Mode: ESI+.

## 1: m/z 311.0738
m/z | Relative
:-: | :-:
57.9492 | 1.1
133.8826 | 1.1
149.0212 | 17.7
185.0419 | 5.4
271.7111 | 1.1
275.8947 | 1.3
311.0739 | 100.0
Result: Likely formula C12H16O8 ([M+Na]+, ion C12H16NaO8+). Confidence 0.97.
Chance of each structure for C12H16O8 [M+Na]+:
0.32 Cc1occc(=O)c1OC1OC(CO)C(O)C(O)C1O
0.11 Glucosylisomaltol, CC(=O)c1occc1OC1OC(CO)C(O)C(O)C1O
0.08 4-(beta-d-glucopyranosyloxy)-6-methyl-2h-pyran-2-one, Cc1cc(OC2OC(CO)C(O)C(O)C2O)cc(=O)o1
0.49 none of these
Fragment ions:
149.0212 C6H6NaO3+
185.0419 C6H10NaO5+
311.0739 precursor

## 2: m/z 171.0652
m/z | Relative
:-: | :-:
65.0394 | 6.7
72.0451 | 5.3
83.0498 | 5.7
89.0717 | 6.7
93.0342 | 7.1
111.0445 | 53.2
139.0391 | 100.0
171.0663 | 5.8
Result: Likely formula C8H10O4 ([M+H]+, ion C8H11O4+). Confidence 0.93.
Fragment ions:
65.0394 C5H5+
83.0498 C5H7O+ (C3H4O3 lost)
93.0342 C6H5O+ (C2H6O3 lost)
111.0445 C6H7O2+ (C2H4O2 lost)
139.0391 C7H7O3+ (CH4O lost)
171.0663 precursor

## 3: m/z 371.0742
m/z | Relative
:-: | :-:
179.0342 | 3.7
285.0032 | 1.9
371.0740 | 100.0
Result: Likely formula C14H20O9 ([M+K]+, ion C14H20KO9+). Class: Organooxygen compounds. This ion alone may not settle the call. Confidence 0.91.
Fragment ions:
179.0342 C9H7O4+
371.0740 precursor

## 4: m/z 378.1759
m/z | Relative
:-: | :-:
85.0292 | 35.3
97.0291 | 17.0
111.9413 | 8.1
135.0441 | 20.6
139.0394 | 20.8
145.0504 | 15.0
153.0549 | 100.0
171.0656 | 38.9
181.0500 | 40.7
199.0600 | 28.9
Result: Composition C16H28NO9+; not identified further. Confidence 0.98.
Fragment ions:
85.0292 C4H5O2+
97.0291 C5H5O2+
135.0441 C8H7O2+
139.0394 C7H7O3+
145.0504 C6H9O4+
153.0549 C8H9O3+
171.0656 C8H11O4+
181.0500 C9H9O4+
199.0600 C9H11O5+

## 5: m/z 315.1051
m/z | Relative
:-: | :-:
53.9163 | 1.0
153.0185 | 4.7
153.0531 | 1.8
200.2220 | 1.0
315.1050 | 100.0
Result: Composition C12H20NaO8+; not identified further. Confidence 0.93.
Chance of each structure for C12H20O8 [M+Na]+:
0.06 CC(=O)CCCC(=O)OC1OC(CO)C(O)C(O)C1O (in silico)
0.05 CC(=CCCOC1OC(CO)C(O)C(O)C1O)C(=O)O
0.89 none of these
Fragment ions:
153.0185 C7H5O4+
153.0531 C6H10NaO3+
315.1050 precursor

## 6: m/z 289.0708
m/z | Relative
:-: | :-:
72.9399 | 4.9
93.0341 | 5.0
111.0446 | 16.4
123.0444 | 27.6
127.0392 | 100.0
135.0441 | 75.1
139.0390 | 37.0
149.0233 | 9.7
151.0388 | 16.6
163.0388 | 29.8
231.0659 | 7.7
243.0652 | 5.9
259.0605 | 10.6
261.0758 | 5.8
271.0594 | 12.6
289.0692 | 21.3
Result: Likely formula C15H12O6 ([M+H]+, ion C15H13O6+). Confidence 0.95.
Chance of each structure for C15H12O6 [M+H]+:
0.12 2-(3,4-dihydroxyphenyl)-2H-chromene-3,5,7-triol, OC1=Cc2c(O)cc(O)cc2OC1c1ccc(O)c(O)c1
0.06 Oc1ccc2c(c1)OC1c3c(O)cc(O)cc3OC2C1O
0.05 2-(2,6-dihydroxyphenyl)-5,7-dihydroxy-4H-chromen-3-one, O=C1Cc2c(O)cc(O)cc2OC1c1c(O)cccc1O
0.77 none of these
Fragment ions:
93.0341 C6H5O+
111.0446 C6H7O2+
123.0444 C7H7O2+
127.0392 C6H7O3+
135.0441 C8H7O2+
139.0390 C7H7O3+
149.0233 C8H5O3+
151.0388 C8H7O3+
163.0388 C9H7O3+
231.0659 C13H11O4+ (C2H2O2 lost)
243.0652 C14H11O4+ (CH2O2 lost)
259.0605 C14H11O5+ (CH2O lost)
261.0758 C14H13O5+ (CO lost)
289.0692 precursor

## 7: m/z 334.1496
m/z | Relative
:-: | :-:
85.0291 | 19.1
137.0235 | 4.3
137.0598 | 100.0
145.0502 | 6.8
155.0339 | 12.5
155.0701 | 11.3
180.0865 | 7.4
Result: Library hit: 2-Hydroxy-4-(2-hydroxyethyl)phenyl-beta-D-glucopyranoside; C14H20O8; [M+NH4]+; OCCc1ccc(OC2OC(CO)C(O)C(O)C2O)c(O)c1. Regioisomers cannot be ruled out by MS2. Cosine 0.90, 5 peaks.
Fragment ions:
85.0291 C4H5O2+
137.0598 C8H9O2+
145.0502 C6H9O4+
155.0701 C8H11O3+
180.0865 C6H14NO5+

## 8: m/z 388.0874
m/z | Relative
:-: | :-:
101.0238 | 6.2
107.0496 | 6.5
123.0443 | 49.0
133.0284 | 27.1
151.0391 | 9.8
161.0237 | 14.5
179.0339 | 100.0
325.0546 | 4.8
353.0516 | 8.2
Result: Composition C15H18NO11+; not identified further. Confidence 0.98.
Fragment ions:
101.0238 C4H5O3+
107.0496 C7H7O+
123.0443 C7H7O2+
133.0284 C8H5O2+
151.0391 C8H7O3+
161.0237 C9H5O3+
179.0339 C9H7O4+
353.0516 C15H13O10+ (H2O + NH3 lost)

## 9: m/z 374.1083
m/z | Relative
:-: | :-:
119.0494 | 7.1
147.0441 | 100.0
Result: Composition C15H20NO10+; not identified further. Confidence 0.98.
Fragment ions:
119.0494 C8H7O+
147.0441 C9H7O2+

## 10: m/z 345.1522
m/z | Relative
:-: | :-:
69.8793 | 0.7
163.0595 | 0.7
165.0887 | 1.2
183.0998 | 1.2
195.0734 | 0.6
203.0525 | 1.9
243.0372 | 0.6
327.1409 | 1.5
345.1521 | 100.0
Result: Likely formula C14H26O8 ([M+Na]+, ion C14H26NaO8+). Confidence 0.96.
Fragment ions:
163.0595 C6H11O5+
165.0887 C8H14NaO2+
183.0998 C8H16NaO3+
203.0525 C6H12NaO6+
345.1521 precursor

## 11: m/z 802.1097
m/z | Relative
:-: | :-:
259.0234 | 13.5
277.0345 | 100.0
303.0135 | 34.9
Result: Likely formula C34H24O22 ([M+NH4]+, ion C34H28NO22+). Confidence 0.95.
Chance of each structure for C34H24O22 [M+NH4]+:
0.53 Pedunculagin, O=C1OCC2OC(O)C3OC(=O)c4cc(O)c(O)c(O)c4-c4c(cc(O)c(O)c4O)C(=O)OC3C2OC(=O)c2cc(O)c(O)c(O)c2-c2c1cc(O)c(O)c2O
0.08 Casuariin, O=C1OCC(O)C(C2OC(=O)c3cc(O)c(O)c(O)c3-c3c(O)c(O)c(O)c4c3C(=O)OC2C4O)OC(=O)c2cc(O)c(O)c(O)c2-c2c1cc(O)c(O)c2O
0.39 none of these
Fragment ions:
259.0234 C13H7O6+
277.0345 C13H9O7+

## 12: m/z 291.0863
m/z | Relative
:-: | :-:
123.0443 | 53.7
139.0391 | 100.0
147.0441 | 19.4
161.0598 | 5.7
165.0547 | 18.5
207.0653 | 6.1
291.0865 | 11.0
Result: epicatechin, C15H14O6, [M+H]+, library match (level 2). SMILES Oc1cc(O)c2c(c1)OC(c1ccc(O)c(O)c1)C(O)C2 The spectrum does not separate it from 3`,4,4`,5,7-Pentahydroxyflavan (Oc1cc(O)c2c(c1)OC(c1ccc(O)c(O)c1)CC2O).
Fragment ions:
123.0443 C7H7O2+
139.0391 C7H7O3+
147.0441 C9H7O2+
161.0598 C10H9O2+
165.0547 C9H9O3+
207.0653 C11H11O4+ (C4H4O2 lost)
291.0865 precursor

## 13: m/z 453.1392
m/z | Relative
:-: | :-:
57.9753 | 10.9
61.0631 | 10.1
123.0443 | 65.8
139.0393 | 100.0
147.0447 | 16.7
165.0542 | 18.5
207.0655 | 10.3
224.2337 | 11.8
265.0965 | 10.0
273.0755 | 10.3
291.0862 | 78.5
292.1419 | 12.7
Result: Likely formula C21H24O11 ([M+H]+, ion C21H25O11+). Class: Flavonoids. Confidence 0.96.
Chance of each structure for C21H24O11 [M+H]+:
0.50 Catechin 7-O-glucopyranoside, OCC1OC(Oc2cc(O)c3c(c2)OC(c2ccc(O)c(O)c2)C(O)C3)C(O)C(O)C1O
0.17 Catechin-5-O-glucoside, OCC1OC(Oc2cc(O)cc3c2CC(O)C(c2ccc(O)c(O)c2)O3)C(O)C(O)C1O
0.07 Catechin 4'-O-glucopyranoside, OCC1OC(Oc2ccc(C3Oc4cc(O)cc(O)c4CC3O)cc2O)C(O)C(O)C1O
0.05 Catechin 3'-glucoside, OCC1OC(Oc2cc(C3Oc4cc(O)cc(O)c4CC3O)ccc2O)C(O)C(O)C1O
0.21 none of these
Fragment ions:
123.0443 C7H7O2+
139.0393 C7H7O3+
147.0447 C9H7O2+
165.0542 C9H9O3+
207.0655 C11H11O4+
273.0755 C15H13O5+
291.0862 C15H15O6+

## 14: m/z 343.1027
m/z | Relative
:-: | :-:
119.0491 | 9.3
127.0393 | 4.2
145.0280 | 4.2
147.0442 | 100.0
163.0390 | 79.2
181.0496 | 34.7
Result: Likely formula C15H18O9 ([M+H]+, ion C15H19O9+). Class: Cinnamic acids and derivatives. Confidence 0.98.
Fragment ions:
119.0491 C8H7O+
127.0393 C6H7O3+
145.0280 C9H5O2+
147.0442 C9H7O2+
163.0390 C9H7O3+
181.0496 C9H9O4+

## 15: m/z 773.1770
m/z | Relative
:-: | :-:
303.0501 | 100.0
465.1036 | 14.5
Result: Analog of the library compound (O=c1c(OC2OC(CO)C(O)C(OC3OC(CO)C(O)C(O)C3OC3OCC(O)C(O)C3O)C2O)c(-c2ccc(O)c(O)c2)oc2cc(O)cc(O)c12); mass difference +13.9793, +O -H2. 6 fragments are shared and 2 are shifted. Ion C32H37O22+, neutral C32H36O22. Likely change: CH2 oxidized to a carbonyl. The link is tentative.
Fragment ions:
303.0501 C15H11O7+
465.1036 C21H21O12+

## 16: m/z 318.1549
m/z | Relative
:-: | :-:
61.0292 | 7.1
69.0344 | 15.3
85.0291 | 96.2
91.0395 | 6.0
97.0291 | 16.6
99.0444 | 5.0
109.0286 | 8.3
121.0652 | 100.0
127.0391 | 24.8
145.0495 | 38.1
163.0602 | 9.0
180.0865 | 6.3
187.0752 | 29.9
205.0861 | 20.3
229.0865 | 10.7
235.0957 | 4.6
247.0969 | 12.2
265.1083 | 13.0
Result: Level 2: Salidroside | C14H20O7 | [M+NH4]+ | OCC1OC(OCCc2ccc(O)cc2)C(O)C(O)C1O The spectrum does not separate it from 2-[4-(2-hydroxyethyl)phenoxy]-6-(hydroxymethyl)oxane-3,4,5-triol (OCCc1ccc(OC2OC(CO)C(O)C(O)C2O)cc1). Compound class: Organic oxygen compounds > Organooxygen compounds. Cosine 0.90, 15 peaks.
Fragment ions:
61.0292 C2H5O2+
69.0344 C4H5O+
85.0291 C4H5O2+
91.0395 C3H7O3+
97.0291 C5H5O2+
99.0444 C5H7O2+
109.0286 C6H5O2+
121.0652 C8H9O+
127.0391 C6H7O3+
145.0495 C6H9O4+
187.0752 C12H11O2+
205.0861 C12H13O3+
229.0865 C14H13O3+ (H11NO4 lost)

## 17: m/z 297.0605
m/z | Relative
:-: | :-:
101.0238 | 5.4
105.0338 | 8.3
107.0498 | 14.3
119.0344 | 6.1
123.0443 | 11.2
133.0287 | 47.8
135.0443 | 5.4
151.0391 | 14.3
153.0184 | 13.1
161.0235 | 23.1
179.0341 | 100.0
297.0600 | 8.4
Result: Composition C13H13O8+; not identified further. Confidence 0.99.
Fragment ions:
101.0238 C4H5O3+
105.0338 C7H5O+
107.0498 C7H7O+
119.0344 C4H7O4+
123.0443 C7H7O2+
133.0287 C8H5O2+
135.0443 C8H7O2+
151.0391 C8H7O3+
153.0184 C7H5O4+
161.0235 C9H5O3+
179.0341 C9H7O4+
297.0600 precursor

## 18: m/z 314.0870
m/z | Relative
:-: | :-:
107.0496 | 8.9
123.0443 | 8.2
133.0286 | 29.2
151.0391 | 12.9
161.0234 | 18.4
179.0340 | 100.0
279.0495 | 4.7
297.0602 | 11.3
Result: Composition C13H16NO8+; not identified further. Confidence 1.00.
Fragment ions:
107.0496 C7H7O+
123.0443 C7H7O2+
133.0286 C8H5O2+
151.0391 C8H7O3+
161.0234 C9H5O3+
179.0340 C9H7O4+

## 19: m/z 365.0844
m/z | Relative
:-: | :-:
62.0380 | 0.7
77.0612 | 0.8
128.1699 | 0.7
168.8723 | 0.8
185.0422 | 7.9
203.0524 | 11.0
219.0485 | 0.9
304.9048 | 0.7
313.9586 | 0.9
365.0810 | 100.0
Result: No annotation.

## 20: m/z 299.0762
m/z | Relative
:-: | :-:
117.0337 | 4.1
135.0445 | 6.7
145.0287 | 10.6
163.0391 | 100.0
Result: Likely formula C13H14O8 ([M+H]+, ion C13H15O8+). Class: Cinnamic acids and derivatives. Confidence 0.98.
Fragment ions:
117.0337 C8H5O+
135.0445 C8H7O2+
145.0287 C9H5O2+
163.0391 C9H7O3+
